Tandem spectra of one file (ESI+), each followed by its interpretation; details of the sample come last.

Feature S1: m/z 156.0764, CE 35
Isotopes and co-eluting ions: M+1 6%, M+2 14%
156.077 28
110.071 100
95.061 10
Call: [M+H]+ of C6H9N3O2: histidine, NC(Cc1c[nH]cn1)C(=O)O, or an isomer much like it. Likely class: Carboxylic acids and derivatives. tR 13.8 min.
Possible structures for C6H9N3O2 [M+H]+ (probability): histidine, NC(Cc1c[nH]cn1)C(=O)O (0.46) | other (0.54)
Peak formulas, by exact mass: 156.077 C6H10N3O2+ (precursor) | 110.071 C5H8N3+ loss of CH2O2 | 95.061 C5H7N2+ loss of CH3NO2

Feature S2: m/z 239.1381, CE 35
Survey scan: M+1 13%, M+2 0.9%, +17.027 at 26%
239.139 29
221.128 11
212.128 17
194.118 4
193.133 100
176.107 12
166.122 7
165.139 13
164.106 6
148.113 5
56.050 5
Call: The ion is C12H19N2O3+. Likely class: Carboxylic acids and derivatives. tR 14.5 min.
Possible structures for C12H18N2O3 [M+H]+ (probability): O=C(O)C1C2CNCC(C2)C2CCCC(=O)N21 (0.04) | 2-amino-6-(2-formyl-5-methylpyrrol-1-yl)hexanoic acid, Cc1ccc(C=O)n1CCCCC(N)C(=O)O (in silico) (0.04) | O=C(O)C1CC2(CN1)CC1(CCCC1)NC2=O (0.03) | other (0.89)
Peak formulas, by exact mass: 239.139 C12H19N2O3+ (precursor) | 221.128 C12H17N2O2+ loss of H2O | 212.128 C11H18NO3+ loss of HCN | 194.118 C11H16NO2+ loss of CH3NO | 193.133 C11H17N2O+ loss of CH2O2 | 176.107 C11H14NO+ loss of CH5NO2 | 166.122 C10H16NO+ loss of C2H3NO2 | 165.139 C10H17N2+ loss of C2H2O3 | 164.106 C10H14NO+ loss of C2H5NO2 | 148.113 C10H14N+ loss of C2H5NO3 | 56.050 C3H6N+

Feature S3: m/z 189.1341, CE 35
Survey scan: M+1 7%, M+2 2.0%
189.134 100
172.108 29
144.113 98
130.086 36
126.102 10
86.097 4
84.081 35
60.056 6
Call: [M+H]+, C7H16N4O2, N=C(N)NCCCCC(N)C(=O)O, Homoarginine [level 2] Stereochemistry is not determined. Class: Carboxylic acids and derivatives. tR 14.1 min.
Peak formulas, by exact mass: 189.134 C7H17N4O2+ (precursor) | 172.108 C7H14N3O2+ loss of NH3 | 144.113 C6H14N3O+ loss of CH3NO | 130.086 C6H12NO2+ loss of CH5N3 | 126.102 C6H12N3+ loss of CH5NO2 | 86.097 C5H12N+ | 84.081 C5H10N+

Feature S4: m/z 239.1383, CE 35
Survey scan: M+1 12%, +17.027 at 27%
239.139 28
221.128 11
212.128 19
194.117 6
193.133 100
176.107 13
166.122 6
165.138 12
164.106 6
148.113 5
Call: The ion is C12H19N2O3+. Likely class: Carboxylic acids and derivatives. tR 13.7 min.
Possible structures for C12H18N2O3 [M+H]+ (probability): O=C(O)C1C2CNCC(C2)C2CCCC(=O)N21 (0.04) | 2-amino-6-(2-formyl-5-methylpyrrol-1-yl)hexanoic acid, Cc1ccc(C=O)n1CCCCC(N)C(=O)O (in silico) (0.04) | O=C(O)C1CC2(CN1)CC1(CCCC1)NC2=O (0.03) | other (0.89)
Peak formulas, by exact mass: 239.139 C12H19N2O3+ (precursor) | 221.128 C12H17N2O2+ loss of H2O | 212.128 C11H18NO3+ loss of HCN | 194.117 C11H16NO2+ loss of CH3NO | 193.133 C11H17N2O+ loss of CH2O2 | 176.107 C11H14NO+ loss of CH5NO2 | 166.122 C10H16NO+ loss of C2H3NO2 | 165.138 C10H17N2+ loss of C2H2O3 | 164.106 C10H14NO+ loss of C2H5NO2 | 148.113 C10H14N+ loss of C2H5NO3

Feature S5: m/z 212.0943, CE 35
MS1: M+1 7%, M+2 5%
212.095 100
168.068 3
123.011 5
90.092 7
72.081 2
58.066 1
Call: The ion is C7H18NO4S+. Likely class: Organic sulfonic acids and derivatives. tR 14.5 min.
Possible structures for C7H17NO4S [M+H]+ (probability): C[N+](C)(CCO)CCCS(=O)(=O)[O-] (0.30) | other (0.70)
Peak formulas, by exact mass: 212.095 C7H18NO4S+ (precursor) | 168.068 C5H14NO3S+ loss of C2H4O | 123.011 C3H7O3S+ loss of C4H11NO | 90.092 C4H12NO+ | 72.081 C4H10N+ | 58.066 C3H8N+

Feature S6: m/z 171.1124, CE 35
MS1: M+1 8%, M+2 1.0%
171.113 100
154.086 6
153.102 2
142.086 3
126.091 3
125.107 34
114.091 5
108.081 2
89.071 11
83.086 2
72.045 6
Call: The ion is C8H15N2O2+. tR 14.8 min.
Possible structures for C8H14N2O2 [M+H]+ (probability): 1,5-diazecane-2,6-dione, O=C1CCCCNC(=O)CCN1 (0.10) | other (0.90)
Peak formulas, by exact mass: 171.113 C8H15N2O2+ (precursor) | 154.086 C8H12NO2+ loss of NH3 | 153.102 C8H13N2O+ loss of H2O | 142.086 C7H12NO2+ loss of CH3N | 126.091 C7H12NO+ loss of CH3NO | 125.107 C7H13N2+ loss of CH2O2 | 114.091 C6H12NO+ loss of C2H3NO | 108.081 C7H10N+ loss of CH5NO2 | 89.071 C3H9N2O+ loss of C5H6O | 83.086 C6H11+ loss of C2H4N2O2 | 72.045 C3H6NO+ loss of C5H9NO

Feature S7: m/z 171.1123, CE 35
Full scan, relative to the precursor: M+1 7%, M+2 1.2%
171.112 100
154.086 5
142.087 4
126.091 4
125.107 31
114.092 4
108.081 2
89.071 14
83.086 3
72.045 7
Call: The ion is C8H15N2O2+. tR 14.4 min.
Possible structures for C8H14N2O2 [M+H]+ (probability): 1,5-diazecane-2,6-dione, O=C1CCCCNC(=O)CCN1 (0.10) | other (0.90)
Peak formulas, by exact mass: 171.112 C8H15N2O2+ (precursor) | 154.086 C8H12NO2+ loss of NH3 | 142.087 C7H12NO2+ loss of CH3N | 126.091 C7H12NO+ loss of CH3NO | 125.107 C7H13N2+ loss of CH2O2 | 114.092 C6H12NO+ loss of C2H3NO | 108.081 C7H10N+ loss of CH5NO2 | 89.071 C3H9N2O+ loss of C5H6O | 83.086 C6H11+ loss of C2H4N2O2 | 72.045 C3H6NO+ loss of C5H9NO

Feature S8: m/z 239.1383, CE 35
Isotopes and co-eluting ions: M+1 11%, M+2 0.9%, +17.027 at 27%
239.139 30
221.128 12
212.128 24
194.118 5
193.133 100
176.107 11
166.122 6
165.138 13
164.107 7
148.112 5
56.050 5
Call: The ion is C12H19N2O3+. Likely class: Carboxylic acids and derivatives. tR 14.1 min.
Possible structures for C12H18N2O3 [M+H]+ (probability): O=C(O)C1C2CNCC(C2)C2CCCC(=O)N21 (0.04) | 2-amino-6-(2-formyl-5-methylpyrrol-1-yl)hexanoic acid, Cc1ccc(C=O)n1CCCCC(N)C(=O)O (in silico) (0.04) | O=C(O)C1CC2(CN1)CC1(CCCC1)NC2=O (0.03) | other (0.89)
Peak formulas, by exact mass: 239.139 C12H19N2O3+ (precursor) | 221.128 C12H17N2O2+ loss of H2O | 212.128 C11H18NO3+ loss of HCN | 194.118 C11H16NO2+ loss of CH3NO | 193.133 C11H17N2O+ loss of CH2O2 | 176.107 C11H14NO+ loss of CH5NO2 | 166.122 C10H16NO+ loss of C2H3NO2 | 165.138 C10H17N2+ loss of C2H2O3 | 164.107 C10H14NO+ loss of C2H5NO2 | 148.112 C10H14N+ loss of C2H5NO3 | 56.050 C3H6N+

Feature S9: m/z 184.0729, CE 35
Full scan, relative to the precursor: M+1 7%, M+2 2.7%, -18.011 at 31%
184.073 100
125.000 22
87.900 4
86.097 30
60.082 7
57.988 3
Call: The ion is C5H15NO4P+. tR 13.6 min.
Peak formulas, by exact mass: 184.073 C5H15NO4P+ (precursor) | 125.000 C2H6O4P+ loss of C3H9N | 86.097 C5H12N+ loss of H3PO4 | 60.082 C3H10N+

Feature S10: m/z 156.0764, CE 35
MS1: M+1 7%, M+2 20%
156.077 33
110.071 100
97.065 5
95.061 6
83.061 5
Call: [M+H]+ of C6H9N3O2: histidine, NC(Cc1c[nH]cn1)C(=O)O, or an isomer much like it. Likely class: Carboxylic acids and derivatives. tR 14.6 min.
Possible structures for C6H9N3O2 [M+H]+ (probability): histidine, NC(Cc1c[nH]cn1)C(=O)O (0.46) | other (0.54)
Peak formulas, by exact mass: 156.077 C6H10N3O2+ (precursor) | 110.071 C5H8N3+ loss of CH2O2 | 95.061 C5H7N2+ loss of CH3NO2 | 83.061 C4H7N2+ loss of C2H3NO2

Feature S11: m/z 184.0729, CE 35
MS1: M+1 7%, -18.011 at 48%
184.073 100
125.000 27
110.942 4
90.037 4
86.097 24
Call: The ion is C5H15NO4P+. Likely class: Organic phosphoric acids and derivatives. tR 14.0 min.
Peak formulas, by exact mass: 184.073 C5H15NO4P+ (precursor) | 125.000 C2H6O4P+ loss of C3H9N | 86.097 C5H12N+ loss of H3PO4

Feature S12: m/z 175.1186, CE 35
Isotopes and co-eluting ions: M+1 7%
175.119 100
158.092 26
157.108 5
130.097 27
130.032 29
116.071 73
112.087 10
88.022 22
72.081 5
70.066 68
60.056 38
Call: Level 2: Arginine | C6H14N4O2 | [M+H]+ | N=C(N)NCCCC(N)C(=O)O. (Organic acids and derivatives > Carboxylic acids and derivatives). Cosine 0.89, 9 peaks. tR 13.8 min.
Peak formulas, by exact mass: 175.119 C6H15N4O2+ (precursor) | 158.092 C6H12N3O2+ loss of NH3 | 157.108 C6H13N4O+ loss of H2O | 130.097 C5H12N3O+ loss of CH3NO | 116.071 C5H10NO2+ loss of CH5N3 | 112.087 C5H10N3+ loss of CH5NO2 | 72.081 C4H10N+ | 70.066 C4H8N+

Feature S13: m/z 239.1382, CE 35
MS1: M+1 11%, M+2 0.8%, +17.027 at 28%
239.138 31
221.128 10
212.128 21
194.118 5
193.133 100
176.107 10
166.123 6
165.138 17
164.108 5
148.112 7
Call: The ion is C12H19N2O3+. Likely class: Carboxylic acids and derivatives. tR 14.9 min.
Possible structures for C12H18N2O3 [M+H]+ (probability): O=C(O)C1C2CNCC(C2)C2CCCC(=O)N21 (0.04) | 2-amino-6-(2-formyl-5-methylpyrrol-1-yl)hexanoic acid, Cc1ccc(C=O)n1CCCCC(N)C(=O)O (in silico) (0.04) | O=C(O)C1CC2(CN1)CC1(CCCC1)NC2=O (0.03) | other (0.89)
Peak formulas, by exact mass: 239.138 C12H19N2O3+ (precursor) | 221.128 C12H17N2O2+ loss of H2O | 212.128 C11H18NO3+ loss of HCN | 194.118 C11H16NO2+ loss of CH3NO | 193.133 C11H17N2O+ loss of CH2O2 | 176.107 C11H14NO+ loss of CH5NO2 | 166.123 C10H16NO+ loss of C2H3NO2 | 165.138 C10H17N2+ loss of C2H2O3 | 164.108 C10H14NO+ loss of C2H5NO2 | 148.112 C10H14N+ loss of C2H5NO3

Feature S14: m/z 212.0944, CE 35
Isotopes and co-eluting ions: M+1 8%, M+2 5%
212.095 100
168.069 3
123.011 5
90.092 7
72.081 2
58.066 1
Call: The ion is C7H18NO4S+. Likely class: Organic sulfonic acids and derivatives. tR 14.1 min.
Possible structures for C7H17NO4S [M+H]+ (probability): C[N+](C)(CCO)CCCS(=O)(=O)[O-] (0.30) | other (0.70)
Peak formulas, by exact mass: 212.095 C7H18NO4S+ (precursor) | 168.069 C5H14NO3S+ loss of C2H4O | 123.011 C3H7O3S+ loss of C4H11NO | 90.092 C4H12NO+ | 72.081 C4H10N+ | 58.066 C3H8N+

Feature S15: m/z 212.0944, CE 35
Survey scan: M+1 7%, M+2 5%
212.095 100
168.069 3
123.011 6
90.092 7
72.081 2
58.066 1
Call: The ion is C7H18NO4S+. Likely class: Organic sulfonic acids and derivatives. tR 13.6 min.
Possible structures for C7H17NO4S [M+H]+ (probability): C[N+](C)(CCO)CCCS(=O)(=O)[O-] (0.30) | other (0.70)
Peak formulas, by exact mass: 212.095 C7H18NO4S+ (precursor) | 168.069 C5H14NO3S+ loss of C2H4O | 123.011 C3H7O3S+ loss of C4H11NO | 90.092 C4H12NO+ | 72.081 C4H10N+ | 58.066 C3H8N+

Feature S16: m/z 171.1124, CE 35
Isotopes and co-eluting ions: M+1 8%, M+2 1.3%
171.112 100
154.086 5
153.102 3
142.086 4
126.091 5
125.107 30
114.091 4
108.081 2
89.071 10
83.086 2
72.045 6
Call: The ion is C8H15N2O2+. tR 13.9 min.
Possible structures for C8H14N2O2 [M+H]+ (probability): 1,5-diazecane-2,6-dione, O=C1CCCCNC(=O)CCN1 (0.10) | other (0.90)
Peak formulas, by exact mass: 171.112 C8H15N2O2+ (precursor) | 154.086 C8H12NO2+ loss of NH3 | 153.102 C8H13N2O+ loss of H2O | 142.086 C7H12NO2+ loss of CH3N | 126.091 C7H12NO+ loss of CH3NO | 125.107 C7H13N2+ loss of CH2O2 | 114.091 C6H12NO+ loss of C2H3NO | 108.081 C7H10N+ loss of CH5NO2 | 89.071 C3H9N2O+ loss of C5H6O | 83.086 C6H11+ loss of C2H4N2O2 | 72.045 C3H6NO+ loss of C5H9NO

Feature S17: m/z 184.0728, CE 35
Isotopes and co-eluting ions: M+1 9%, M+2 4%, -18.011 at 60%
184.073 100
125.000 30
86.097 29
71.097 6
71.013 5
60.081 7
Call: The ion is C5H15NO4P+. tR 14.4 min.
Peak formulas, by exact mass: 184.073 C5H15NO4P+ (precursor) | 125.000 C2H6O4P+ loss of C3H9N | 86.097 C5H12N+ loss of H3PO4 | 60.081 C3H10N+

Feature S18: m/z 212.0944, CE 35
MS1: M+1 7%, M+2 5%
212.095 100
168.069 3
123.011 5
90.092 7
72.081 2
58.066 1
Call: The ion is C7H18NO4S+. Likely class: Organic sulfonic acids and derivatives. tR 14.8 min.
Possible structures for C7H17NO4S [M+H]+ (probability): C[N+](C)(CCO)CCCS(=O)(=O)[O-] (0.30) | other (0.70)
Peak formulas, by exact mass: 212.095 C7H18NO4S+ (precursor) | 168.069 C5H14NO3S+ loss of C2H4O | 123.011 C3H7O3S+ loss of C4H11NO | 90.092 C4H12NO+ | 72.081 C4H10N+ | 58.066 C3H8N+

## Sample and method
Organism: Mus musculus
Mass spectrometer: Thermo Q Exactive Orbitrap
Run details: genotype: wild type dam; time: embryonic day 15; health: normal pregnancy (euglycemic); material: fetal brain; treatment: 13C-glucose infusion of dam for 3 hours; chromatography: HILIC; SeQuant ZIC-HILIC (150 x 2.1mm,5um)
Study: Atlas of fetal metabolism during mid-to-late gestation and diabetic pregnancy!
